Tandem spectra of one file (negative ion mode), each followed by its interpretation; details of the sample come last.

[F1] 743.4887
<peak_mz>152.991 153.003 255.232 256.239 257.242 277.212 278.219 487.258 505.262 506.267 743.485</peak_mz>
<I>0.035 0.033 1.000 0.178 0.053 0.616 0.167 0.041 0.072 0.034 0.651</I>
<annotation>"" "" "C16H31O2-" "" "" "" "" "" "C24H42O9P-" "" "precursor"</annotation>
Result: Ion C40H72O10P-, likely [M-H]- of C40H73O10P; structure open. Likely class: Glycerophospholipids. tR 216 s. Collision energy 20.

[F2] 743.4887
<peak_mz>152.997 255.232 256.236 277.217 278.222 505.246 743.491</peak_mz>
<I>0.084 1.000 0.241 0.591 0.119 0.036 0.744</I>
<annotation>"C3H6O5P-" "C16H31O2-" "" "C18H29O2-" "" "" ""</annotation>
Result: [M-H]- of PG 16:0_18:3, C40H73O10P (rule-based lipid annotation). tR 216 s. Collision energy 20.

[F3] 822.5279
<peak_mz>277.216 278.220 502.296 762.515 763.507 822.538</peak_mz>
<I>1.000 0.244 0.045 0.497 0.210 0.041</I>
<annotation>"C18H29O2-" "" "" "" "" "precursor"</annotation>
Result: PC 18:3_18:3, C44H76NO8P, [M+HCOO]-; phosphatidylcholine by its class-specific fragments. tR 214 s. Collision energy 20.

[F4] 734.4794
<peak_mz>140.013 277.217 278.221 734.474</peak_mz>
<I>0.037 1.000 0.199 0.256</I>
<annotation>"" "C18H29O2-" "" "precursor"</annotation>
Result: Fragments are those of a phosphatidylethanolamine. Mass fits PE 18:3_18:3, C41H70NO8P, as [M-H]-. Chain lengths come from the fragments; sn-positions and double-bond positions are open. tR 216 s. Collision energy 20.

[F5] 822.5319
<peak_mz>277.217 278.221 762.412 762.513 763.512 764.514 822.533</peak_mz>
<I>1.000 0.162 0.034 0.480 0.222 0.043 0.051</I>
<annotation>"C18H29O2-" "" "" "" "" "" "precursor"</annotation>
Result: Level 3: PC 18:3_18:3 | C44H76NO8P | [M+HCOO]-. tR 216 s. Collision energy 20.

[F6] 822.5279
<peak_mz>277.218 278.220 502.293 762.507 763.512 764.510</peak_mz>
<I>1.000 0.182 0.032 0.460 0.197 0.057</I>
<annotation>"C18H29O2-" "" "" "C43H73NO8P- loss of C2H4O2" "" ""</annotation>
Result: Level 3: PC 18:3_18:3 | C44H76NO8P | [M+HCOO]-. tR 215 s. Collision energy 20.

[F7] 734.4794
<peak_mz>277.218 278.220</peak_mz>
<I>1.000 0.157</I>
<annotation>"C18H29O2-" ""</annotation>
Result: [M-H]- of PE 18:3_18:3, C41H70NO8P (rule-based lipid annotation). tR 216 s. Collision energy 20.

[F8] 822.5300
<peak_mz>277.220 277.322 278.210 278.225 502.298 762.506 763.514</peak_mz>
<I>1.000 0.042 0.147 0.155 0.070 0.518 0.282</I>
<annotation>"" "" "C17H28NO2-" "" "" "C43H73NO8P- loss of C2H4O2" ""</annotation>
Result: Level 3: PC 18:3_18:3 | C44H76NO8P | [M+HCOO]-. tR 217 s. Collision energy 20.

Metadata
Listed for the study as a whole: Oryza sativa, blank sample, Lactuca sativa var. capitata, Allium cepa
Mass spectrometer: Waters Xevo G2 Q-Tof
This injection: organism: Lactuca sativa var. capitata; tissue: leaf, stem
Title: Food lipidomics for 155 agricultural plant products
